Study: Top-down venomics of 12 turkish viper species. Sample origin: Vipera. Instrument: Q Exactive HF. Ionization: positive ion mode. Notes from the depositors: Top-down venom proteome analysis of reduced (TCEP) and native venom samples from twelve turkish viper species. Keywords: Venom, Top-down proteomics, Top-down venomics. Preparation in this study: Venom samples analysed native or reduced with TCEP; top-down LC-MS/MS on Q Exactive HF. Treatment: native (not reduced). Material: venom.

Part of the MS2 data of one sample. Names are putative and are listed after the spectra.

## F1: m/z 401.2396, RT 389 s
(70.0658, 0.14) (C4H8N+), (74.0971, 0.54) (C4H12N+), (86.0970, 0.45) (C5H12N+),
(116.0709, 1.00) (C5H10NO2+), (123.1171, 0.05) (C9H15+), (142.1228, 0.05) (C8H16NO+),
(173.0922, 0.04) (C7H13N2O3+), (175.1191, 0.12) (C6H15N4O2+), (183.1624, 0.05),
(187.1078, 0.62) (C8H15N2O3+), (187.1442, 0.11) (C9H19N2O2+), (197.1286, 0.96) (C10H17N2O2+),
(198.1319, 0.07), (200.1395, 0.11) (C9H18N3O2+), (202.1075, 0.21) (C9H16NO4+),
(215.1391, 0.06) (C10H19N2O3+), (219.0835, 0.04), (219.0851, 0.07),
(268.1656, 0.21) (C13H22N3O3+), (385.2193, 0.04)
## F2: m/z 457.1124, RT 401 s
(70.0658, 0.43) (C4H8N+), (81.0341, 0.24) (C5H5O+), (84.0814, 0.42) (C5H10N+),
(88.0399, 0.14), (98.9846, 0.14) (H4O4P+), (99.0446, 0.27) (C5H7O2+),
(110.0717, 0.24), (117.0550, 0.23) (C5H9O3+), (120.0811, 0.24),
(129.1025, 0.37), (216.9577, 0.44), (216.9659, 0.22),
(216.9671, 0.20), (243.0879, 0.88), (303.3307, 0.14),
(341.1246, 0.37), (359.1351, 1.00) (C17H19N4O5+), (360.1384, 0.16),
(396.0958, 0.25) (C16H19N3O7P+), (414.1062, 0.16) (C16H21N3O8P+), (421.0908, 0.29) (C17H18N4O7P+),
(439.1015, 0.76) (C17H20N4O8P+)
## F3: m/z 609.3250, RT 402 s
(70.0658, 0.50) (C4H8N+), (84.0814, 0.35) (C5H10N+), (86.0970, 0.08) (C5H12N+),
(88.0399, 0.04) (C3H6NO2+), (110.0717, 0.19) (C5H8N3+), (116.0709, 0.11) (C5H10NO2+),
(120.0811, 0.07) (C8H10N+), (127.0504, 0.05) (C5H7N2O2+), (127.0868, 0.09) (C6H11N2O+),
(129.1025, 0.32) (C6H13N2O+), (155.0816, 0.21) (C7H11N2O2+), (156.0769, 0.07) (C6H10N3O2+),
(213.1235, 1.00) (C10H17N2O3+), (214.1268, 0.05), (219.0845, 0.05),
(219.0863, 0.06) (C9H15O6+), (256.1293, 0.04) (C11H18N3O4+), (284.1242, 0.32) (C12H18N3O5+),
(369.2134, 0.04)
## F4: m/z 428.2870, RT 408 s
(70.0658, 0.44) (C4H8N+), (73.0475, 0.05), (84.0450, 0.05) (C4H6NO+),
(84.0814, 0.16) (C5H10N+), (86.0970, 0.18) (C5H12N+), (91.0580, 0.13),
(101.1078, 0.05) (C5H13N2+), (129.1025, 0.21) (C6H13N2O+), (130.0654, 0.09) (C9H8N+),
(147.1130, 0.23) (C6H15N2O2+), (157.1338, 0.18) (C8H17N2O+), (158.0602, 0.05) (C10H8NO+),
(167.0557, 0.08), (175.0868, 0.09) (C10H11N2O+), (226.1552, 0.17) (C11H20N3O2+),
(231.0766, 0.07) (C12H11N2O3+), (244.1658, 1.00) (C11H22N3O3+), (245.1692, 0.06),
(359.0286, 0.13), (428.2870, 0.12) (C20H38N5O5+ (precursor))
## F5: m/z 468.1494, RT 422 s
(70.0658, 0.34) (C4H8N+), (84.0450, 0.09) (C4H6NO+), (84.0814, 0.29) (C5H10N+),
(110.0717, 0.16) (C5H8N3+), (120.0811, 0.21) (C8H10N+), (129.1025, 0.19) (C6H13N2O+),
(197.0687, 0.27) (C10H10N2NaO+), (217.2417, 0.49), (217.2437, 0.12),
(217.2453, 0.12), (217.2469, 0.13), (217.2484, 0.24),
(217.2497, 0.27), (217.2509, 0.15), (225.0637, 0.10) (C11H10N2NaO2+),
(243.0741, 0.62) (C11H12N2NaO3+), (248.0643, 0.19) (C9H11N3NaO4+), (249.0482, 0.23) (C9H10N2NaO5+),
(266.0748, 1.00) (C9H13N3NaO5+), (303.3305, 0.17), (451.1224, 0.10) (C20H20N4NaO7+),
(468.1492, 0.73) (C20H23N5NaO7+ (precursor))
## F6: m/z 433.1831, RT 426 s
(75.0560, 0.11) (C2H7N2O+), (84.0450, 0.11) (C4H6NO+), (87.0559, 0.10) (C3H7N2O+),
(94.0657, 0.08) (C6H8N+), (115.0506, 0.19) (C4H7N2O2+), (127.0505, 0.15) (C5H7N2O2+),
(132.0810, 0.10) (C9H10N+), (146.0602, 0.15) (C9H8NO+), (159.0918, 0.42) (C10H11N2+),
(172.0718, 0.21) (C6H10N3O3+), (174.0551, 0.08) (C10H8NO2+), (184.0719, 0.16) (C7H10N3O3+),
(188.0708, 1.00) (C11H10NO2+), (189.0741, 0.08), (192.0657, 0.13) (C10H10NO3+),
(201.0984, 0.17) (C7H13N4O3+), (205.0973, 0.70) (C11H13N2O2+), (216.1134, 0.14) (C12H14N3O+),
(226.0824, 0.09) (C9H12N3O4+), (229.0933, 0.14) (C8H13N4O4+), (244.1082, 0.10) (C13H14N3O2+),
(262.1188, 0.33) (C13H16N3O3+)
## F7: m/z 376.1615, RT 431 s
(87.0559, 0.06) (C3H7N2O+), (115.0506, 0.18) (C4H7N2O2+), (127.0505, 0.07) (C5H7N2O2+),
(130.0654, 0.09) (C9H8N+), (132.0810, 0.14) (C9H10N+), (159.0919, 0.45) (C10H11N2+),
(172.0718, 0.07) (C6H10N3O3+), (187.0868, 0.07) (C11H11N2O+), (188.0708, 1.00) (C11H10NO2+),
(189.0741, 0.10), (205.0973, 0.61) (C11H13N2O2+), (206.1007, 0.04),
(216.1134, 0.22) (C12H14N3O+), (244.1083, 0.09) (C13H14N3O2+), (262.1188, 0.35) (C13H16N3O3+),
(263.1222, 0.04), (358.1510, 0.05) (C17H20N5O4+)
## F8: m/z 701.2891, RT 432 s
(110.0717, 0.06) (C5H8N3+), (120.0811, 0.07) (C8H10N+), (201.0871, 0.05) (C8H13N2O4+),
(221.1034, 0.33), (249.0983, 1.00), (250.1017, 0.05),
(368.1718, 0.04), (396.1668, 0.19), (465.1882, 0.06),
(483.1988, 0.07)
## F9: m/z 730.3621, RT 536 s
(72.0814, 1.00) (C4H10N+), (145.0972, 0.05) (C6H13N2O2+), (148.0605, 0.15) (C5H10NO4+),
(155.0816, 0.04) (C7H11N2O2+), (161.0922, 0.06) (C6H13N2O3+), (171.0765, 0.11) (C7H11N2O3+),
(171.1129, 0.04) (C8H15N2O2+), (173.0922, 0.18) (C7H13N2O3+), (189.0871, 0.15) (C7H13N2O4+),
(217.0820, 0.10) (C8H13N2O5+), (235.0925, 0.25) (C8H15N2O6+), (242.1135, 0.05) (C10H16N3O4+),
(254.1499, 0.09) (C12H20N3O3+), (272.1604, 0.04) (C12H22N3O4+), (296.1969, 0.16) (C15H26N3O3+),
(300.1190, 0.06) (C12H18N3O6+), (324.1917, 0.48) (C16H26N3O4+), (325.1951, 0.06),
(336.1400, 0.06), (389.1666, 0.05), (395.2289, 0.11),
(478.2661, 0.05)
## F10: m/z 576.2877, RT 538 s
(86.0970, 1.00) (C5H12N+), (148.0606, 0.11) (C5H10NO4+), (173.1286, 0.20) (C8H17N2O2+),
(183.1130, 0.09) (C9H15N2O2+), (201.1235, 0.29) (C9H17N2O3+), (229.1185, 0.14) (C10H17N2O4+),
(245.0770, 0.06) (C9H13N2O6+), (263.0875, 0.24) (C9H15N2O7+), (296.1970, 0.05) (C15H26N3O3+),
(316.1504, 0.07) (C13H22N3O6+)
## F11: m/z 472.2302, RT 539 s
(70.0658, 0.09) (C4H8N+), (112.0872, 0.10) (C5H10N3+), (115.0869, 0.04) (C5H11N2O+),
(159.0918, 0.11) (C10H11N2+), (188.0707, 0.23) (C11H10NO2+), (205.0973, 0.14) (C11H13N2O2+),
(209.0921, 0.12) (C10H13N2O3+), (240.1455, 0.08) (C10H18N5O2+), (251.1139, 0.05) (C11H15N4O3+),
(268.1404, 0.17) (C11H18N5O3+), (286.1509, 1.00) (C11H20N5O4+), (287.1543, 0.08),
(472.2303, 0.46) (C22H30N7O5+ (precursor))
## F12: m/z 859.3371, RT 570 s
(84.0450, 0.09) (C4H6NO+), (130.0654, 0.18) (C9H8N+), (159.0918, 0.54) (C10H11N2+),
(181.0609, 0.04) (C8H9N2O3+), (187.0868, 0.05) (C11H11N2O+), (188.0708, 1.00) (C11H10NO2+),
(189.0741, 0.07), (205.0974, 0.75) (C11H13N2O2+), (206.1007, 0.05),
(209.0559, 0.12) (C9H9N2O4+), (226.0824, 0.11) (C9H12N3O4+), (284.1031, 0.22) (C15H14N3O3+),
(302.1137, 0.04) (C15H16N3O4+), (349.1297, 0.04), (367.1403, 0.29),
(395.1352, 0.30), (413.1458, 0.25)
## F13: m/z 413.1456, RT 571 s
(84.0450, 0.55) (C4H6NO+), (102.0554, 0.13) (C4H8NO2+), (130.0653, 1.00) (C9H8N+),
(146.0602, 0.10) (C9H8NO+), (159.0918, 0.47) (C10H11N2+), (170.0602, 0.18) (C11H8NO+),
(185.0711, 0.13) (C11H9N2O+), (187.0868, 0.16) (C11H11N2O+), (188.0707, 0.68) (C11H10NO2+),
(195.0919, 0.22) (C13H11N2+), (209.0558, 0.38) (C9H9N2O4+), (221.0711, 0.28) (C14H9N2O+),
(223.0867, 0.18) (C14H11N2O+), (239.0816, 0.30) (C14H11N2O2+), (256.1081, 0.51) (C14H14N3O2+),
(284.1031, 0.73) (C15H14N3O3+), (285.1064, 0.10), (349.1296, 0.24) (C19H17N4O3+),
(367.1402, 0.66) (C19H19N4O4+), (368.1436, 0.12), (395.1351, 0.23) (C20H19N4O5+),
(413.1456, 0.30) (C20H21N4O6+ (precursor))
## F14: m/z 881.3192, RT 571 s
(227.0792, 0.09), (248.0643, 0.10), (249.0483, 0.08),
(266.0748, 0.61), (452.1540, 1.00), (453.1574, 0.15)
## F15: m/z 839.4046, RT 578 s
(70.0658, 0.89) (C4H8N+), (84.0814, 0.14) (C5H10N+), (129.1024, 0.19) (C6H13N2O+),
(130.0653, 0.08) (C9H8N+), (147.1129, 0.18) (C6H15N2O2+), (157.0973, 0.36) (C7H13N2O2+),
(159.0918, 0.95) (C10H11N2+), (160.0951, 0.09), (185.0922, 0.21) (C8H13N2O3+),
(187.0867, 0.07) (C11H11N2O+), (226.1551, 0.23) (C11H20N3O2+), (244.1656, 1.00) (C11H22N3O3+),
(245.1691, 0.12), (331.1976, 0.11) (C14H27N4O5+), (341.1820, 0.13),
(367.1402, 0.07), (384.1667, 0.16), (395.1351, 0.08),
(410.2398, 0.14), (412.1616, 0.18), (428.2504, 0.27),
(839.4046, 0.25) (C39H55N10O11+ (precursor))
## F16: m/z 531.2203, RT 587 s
(70.0294, 0.04) (C3H4NO+), (74.0607, 0.04) (C3H8NO+), (87.0558, 0.32) (C3H7N2O+),
(88.0399, 0.06) (C3H6NO2+), (130.0653, 0.08) (C9H8N+), (140.0707, 0.06) (C7H10NO2+),
(159.0918, 1.00) (C10H11N2+), (160.0951, 0.07), (167.0816, 0.05) (C8H11N2O2+),
(185.0922, 0.08) (C8H13N2O3+), (187.0867, 0.07) (C11H11N2O+), (188.0707, 0.52) (C11H10NO2+),
(195.0766, 0.16) (C9H11N2O3+), (205.0973, 0.16) (C11H13N2O2+), (213.0871, 0.05) (C9H13N2O4+),
(256.1081, 0.07) (C14H14N3O2+), (283.1038, 0.10) (C11H15N4O5+), (284.1030, 0.09) (C15H14N3O3+),
(285.0870, 0.08) (C15H13N2O4+), (302.1136, 0.11) (C15H16N3O4+), (309.1194, 0.09) (C13H17N4O5+),
(486.1985, 0.05) (C23H28N5O7+)
## F17: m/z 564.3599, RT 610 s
(70.0658, 0.06), (87.0446, 0.10) (C4H7O2+), (89.0603, 1.00) (C4H9O2+),
(133.0861, 0.49) (C6H13O3+), (177.1123, 0.08) (C8H17O4+), (219.0522, 0.04),
(219.0536, 0.07), (219.0556, 0.04)
## F18: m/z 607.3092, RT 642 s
(72.0814, 1.00) (C4H10N+), (89.0602, 0.28) (C4H9O2+), (102.0554, 0.06) (C4H8NO2+),
(133.0861, 0.14) (C6H13O3+), (166.0864, 0.18) (C9H12NO2+), (169.0972, 0.06) (C8H13N2O2+),
(183.1130, 0.07) (C9H15N2O2+), (186.1238, 0.06) (C8H16N3O2+), (197.0922, 0.18) (C9H13N2O3+),
(201.1235, 0.16) (C9H17N2O3+), (214.1187, 0.92) (C9H16N3O3+), (216.0980, 0.06) (C8H14N3O4+),
(226.0823, 0.08) (C9H12N3O4+), (229.1184, 0.05) (C10H17N2O4+), (244.0929, 0.31) (C9H14N3O5+),
(298.1397, 0.09) (C13H20N3O5+), (315.1663, 0.05), (325.1506, 0.08),
(326.1347, 0.16) (C14H20N3O6+), (343.1613, 0.71) (C14H23N4O6+), (344.1646, 0.05),
(397.2083, 0.07) (C18H29N4O6+)
## F19: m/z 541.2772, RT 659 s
(70.0658, 0.12) (C4H8N+), (84.0814, 0.15) (C5H10N+), (116.0709, 0.27) (C5H10NO2+),
(129.1025, 0.62) (C6H13N2O+), (132.0810, 0.11) (C9H10N+), (139.0867, 0.06) (C7H11N2O+),
(151.0867, 0.06) (C8H11N2O+), (159.0918, 1.00) (C10H11N2+), (160.0951, 0.05),
(170.0602, 0.13) (C11H8NO+), (222.1238, 0.47) (C11H16N3O2+), (240.1344, 0.64) (C11H18N3O3+),
(279.1453, 0.60) (C13H19N4O3+), (285.1234, 0.49) (C16H17N2O3+), (302.1500, 0.20) (C16H20N3O3+),
(343.1766, 0.07) (C18H23N4O3+), (398.2188, 0.34) (C21H28N5O3+), (399.2223, 0.06),
(408.2032, 0.15) (C22H26N5O3+), (409.1872, 0.07) (C22H25N4O4+), (426.2136, 0.60) (C22H28N5O4+),
(427.2171, 0.11)
## F20: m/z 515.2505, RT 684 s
(60.0451, 0.11) (C2H6NO+), (72.0814, 0.27) (C4H10N+), (120.0811, 0.05) (C8H10N+),
(136.0758, 1.00) (C8H10NO+), (137.0792, 0.05), (166.0864, 0.39) (C9H12NO2+),
(187.1078, 0.06) (C8H15N2O3+), (207.1130, 0.11) (C11H15N2O2+), (235.1079, 0.05) (C12H15N2O3+),
(235.1442, 0.77) (C13H19N2O2+), (236.1476, 0.07), (253.1183, 0.31) (C12H17N2O4+),
(263.1391, 0.14) (C14H19N2O3+)
## F21: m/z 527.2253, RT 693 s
(70.0658, 0.15) (C4H8N+), (116.0709, 0.59) (C5H10NO2+), (130.0653, 0.06) (C9H8N+),
(159.0918, 1.00) (C10H11N2+), (160.0951, 0.06), (187.0867, 0.07) (C11H11N2O+),
(226.0823, 0.04) (C9H12N3O4+), (285.1234, 0.07) (C16H17N2O3+), (367.1401, 0.08) (C19H19N4O4+),
(384.1666, 0.04) (C19H22N5O4+), (395.1351, 0.04) (C20H19N4O5+)
## F22: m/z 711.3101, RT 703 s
(70.0658, 1.00) (C4H8N+), (116.0710, 0.46) (C5H10NO2+), (130.0654, 0.07) (C9H8N+),
(157.0974, 0.46) (C7H13N2O2+), (159.0919, 0.71) (C10H11N2+), (160.0952, 0.04),
(185.0923, 0.93) (C8H13N2O3+), (187.0868, 0.06) (C11H11N2O+), (203.1028, 0.23) (C8H15N2O4+),
(213.0872, 0.11) (C9H13N2O4+), (282.1450, 0.08) (C13H20N3O4+), (300.1556, 0.33) (C13H22N3O5+),
(303.3309, 0.06), (367.1403, 0.07), (384.1667, 0.12),
(394.1511, 0.05), (395.1352, 0.06), (412.1617, 0.09)
## F23: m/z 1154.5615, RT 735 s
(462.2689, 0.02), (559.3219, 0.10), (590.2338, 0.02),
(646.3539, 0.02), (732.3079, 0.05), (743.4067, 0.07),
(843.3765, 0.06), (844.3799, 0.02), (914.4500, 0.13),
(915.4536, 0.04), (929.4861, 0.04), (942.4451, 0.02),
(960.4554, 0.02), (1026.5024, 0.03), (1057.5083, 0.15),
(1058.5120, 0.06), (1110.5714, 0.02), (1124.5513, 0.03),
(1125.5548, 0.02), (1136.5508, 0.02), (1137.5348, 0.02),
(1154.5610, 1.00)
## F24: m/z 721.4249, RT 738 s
(70.0658, 0.28) (C4H8N+), (84.0814, 0.06) (C5H10N+), (115.0869, 0.12) (C5H11N2O+),
(129.1025, 0.19) (C6H13N2O+), (167.0817, 0.07) (C8H11N2O2+), (185.0923, 0.13) (C8H13N2O3+),
(213.1235, 0.41) (C10H17N2O3+), (226.1551, 1.00) (C11H20N3O2+), (227.1585, 0.07),
(256.1656, 0.07) (C12H22N3O3+), (297.2286, 0.06) (C15H29N4O2+), (307.2130, 0.16),
(313.1871, 0.08), (325.2235, 0.28), (394.2451, 0.06),
(410.2399, 0.20), (412.2556, 0.05), (481.3136, 0.08),
(491.2978, 0.34), (492.3012, 0.06), (509.3085, 0.56) (C24H41N6O6+),
(510.3119, 0.09)
## F25: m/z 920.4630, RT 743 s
(70.0658, 0.44) (C4H8N+), (71.0692, 0.04), (84.0814, 0.05) (C5H10N+),
(115.0870, 0.05) (C5H11N2O+), (129.1025, 0.35) (C6H13N2O+), (130.1058, 0.05),
(157.0974, 0.19) (C7H13N2O2+), (159.0918, 0.35) (C10H11N2+), (160.0952, 0.11),
(167.0817, 0.05) (C8H11N2O2+), (185.0923, 0.12) (C8H13N2O3+), (226.1552, 1.00) (C11H20N3O2+),
(227.1585, 0.35), (384.1668, 0.06), (385.1702, 0.05),
(410.2400, 0.09), (411.2433, 0.06), (412.1617, 0.08),
(413.1651, 0.07)

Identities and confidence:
F1 (401.2396): C18H33N4O6+; most likely C18H32N4O6 as [M+H]+. No structure assigned. Class: Polypeptides.
Chance of each structure for C18H32N4O6 [M+H]+: 13% CC(C)CC(N)C(=O)NC(C(=O)NC(C)C(=O)N1CCCC1C(=O)O)C(C)O (in silico); 6% CCC(C)C(N)C(=O)NC(C(=O)NC(C)C(=O)N1CCCC1C(=O)O)C(C)O (in silico); 81% other
F2 (457.1124): C17H21N4O9P, [M+H]+: flavin mononucleotide or an isomer (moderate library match). Cc1cc2nc3c(=O)[nH]c(=O)nc-3n(CC(O)C(O)C(O)COP(=O)(O)O)c2cc1C. Belongs to Nucleosides, nucleotides, and analogues / Flavin nucleotides.
F3 (609.3250): C28H45N6O9+; most likely C28H44N6O9 as [M+H]+. No structure assigned.
F4 (428.2870): C20H38N5O5+; most likely C20H37N5O5 as [M+H]+. No structure assigned. Class: Polypeptides.
Chance of each structure for C20H37N5O5 [M+H]+: 4% CC(C)CC(NC(=O)C(C)N)C(=O)N1CCCC1C(=O)NC(CCCCN)C(=O)O (in silico); 4% CCC(C)C(NC(=O)C(C)N)C(=O)N1CCCC1C(=O)NC(CCCCN)C(=O)O (in silico); 3% CC(C)CC(N)C(=O)NC(C)C(=O)N1CCCC1C(=O)NC(CCCCN)C(=O)O (in silico); 89% other
F5 (468.1494): C20H23N5NaO7+; most likely C20H23N5O7 as [M+Na]+. No structure assigned.
Chance of each structure for C20H23N5O7 [M+Na]+: 16% NC(=O)CC(NC(=O)C1CCC(=O)N1)C(=O)NC(Cc1c[nH]c2ccc(O)cc12)C(=O)O (in silico); 84% other
F6 (433.1831): C19H25N6O6+; most likely C19H24N6O6 as [M+H]+. No structure assigned. Class: Polypeptides.
F7 (376.1615): C17H22N5O5+; most likely C17H21N5O5 as [M+H]+. No structure assigned. Class: Polypeptides.
Chance of each structure for C17H21N5O5 [M+H]+: 16% NCC(=O)NCC(=O)NCC(=O)NC(Cc1c[nH]c2ccccc12)C(=O)O (in silico); 84% other
F8 (701.2891): C31H41N8O11+; most likely C31H40N8O11 as [M+H]+. No structure assigned. Class: Polypeptides.
Chance of each structure for C31H40N8O11 [M+H]+: 21% CC(NC(=O)C(CCC(=O)O)NC(=O)C(CO)NC(=O)C(Cc1ccccc1)NC(=O)C(Cc1cnc[nH]1)NC(=O)C1CCC(=O)N1)C(=O)O (in silico); 79% other
F9 (730.3621): C31H52N7O13+; most likely C31H51N7O13 as [M+H]+. No structure assigned. Class: Polypeptides.
F10 (576.2877): C24H42N5O11+; most likely C24H41N5O11 as [M+H]+. No structure assigned. Class: Polypeptides.
F11 (472.2302): C22H30N7O5+; most likely C22H29N7O5 as [M+H]+. No structure assigned. Class: Carboxylic acids and derivatives.
F12 (859.3371): The ion is C40H47N10O12+.
Chance of each structure for C20H23N5O6 [2M+H]+: 30% NC(=O)CC(NC(=O)C1CCC(=O)N1)C(=O)NC(Cc1c[nH]c2ccccc12)C(=O)O; 70% other
F13 (413.1456): The ion is C20H21N4O6+. Class: Carboxylic acids and derivatives.
F14 (881.3192): The ion is C40H46N10NaO12+. Another ion of the same compound would help confirm this.
F15 (839.4046): The ion is C39H55N10O11+. Class: Peptidomimetics.
F16 (531.2203): C24H31N6O8+; most likely C24H30N6O8 as [M+H]+. No structure assigned.
Chance of each structure for C24H30N6O8 [M+H]+: 17% CC(O)C(NC(=O)C1CCC(=O)N1)C(=O)NC(CC(N)=O)C(=O)NC(Cc1c[nH]c2ccccc12)C(=O)O (in silico); 83% other
F17 (564.3599): The ion is C24H54NO13+. Class: Organooxygen compounds.
F18 (607.3092): C28H43N6O9+; most likely C28H42N6O9 as [M+H]+. No structure assigned.
Chance of each structure for C28H42N6O9 [M+H]+: 12% CC(C)C(N)C(=O)NC(CC(N)=O)C(=O)NC(CCC(=O)O)C(=O)NC(C(=O)NC(Cc1ccccc1)C(=O)O)C(C)C (in silico); 88% other
F19 (541.2772): C27H37N6O6+; most likely C27H36N6O6 as [M+H]+. No structure assigned.
F20 (515.2505): The ion is C26H35N4O7+. Class: Carboxylic acids and derivatives.
F21 (527.2253): C25H31N6O7+; most likely C25H30N6O7 as [M+H]+. No structure assigned. Class: Polypeptides.
Chance of each structure for C25H30N6O7 [M+H]+: 21% NC(=O)CC(NC(=O)C1CCC(=O)N1)C(=O)NC(Cc1c[nH]c2ccccc12)C(=O)N1CCCC1C(=O)O (in silico); 79% other
F22 (711.3101): C33H43N8O10+; most likely C33H42N8O10 as [M+H]+. No structure assigned.
Chance of each structure for C33H42N8O10 [M+H]+: 14% NC(=O)CC(NC(=O)C1CCC(=O)N1)C(=O)NC(Cc1c[nH]c2ccccc12)C(=O)N1CCCC1C(=O)NC(CO)C(=O)N1CCCC1C(=O)O (in silico); 86% other
F23 (1154.5615): Unassigned.
F24 (721.4249): C34H57N8O9+; most likely C34H56N8O9 as [M+H]+. No structure assigned.
Chance of each structure for C34H56N8O9 [M+H]+: 12% CC(C)C(NC(=O)C(CCCCN)NC(=O)C1CCCN1C(=O)C(CO)NC(=O)C1CCCN1)C(=O)N1CCCC1C(=O)N1CCCC1C(=O)O (in silico); 88% other
F25 (920.4630): C44H62N11O11+; most likely C44H61N11O11 as [M+H]+. No structure assigned.
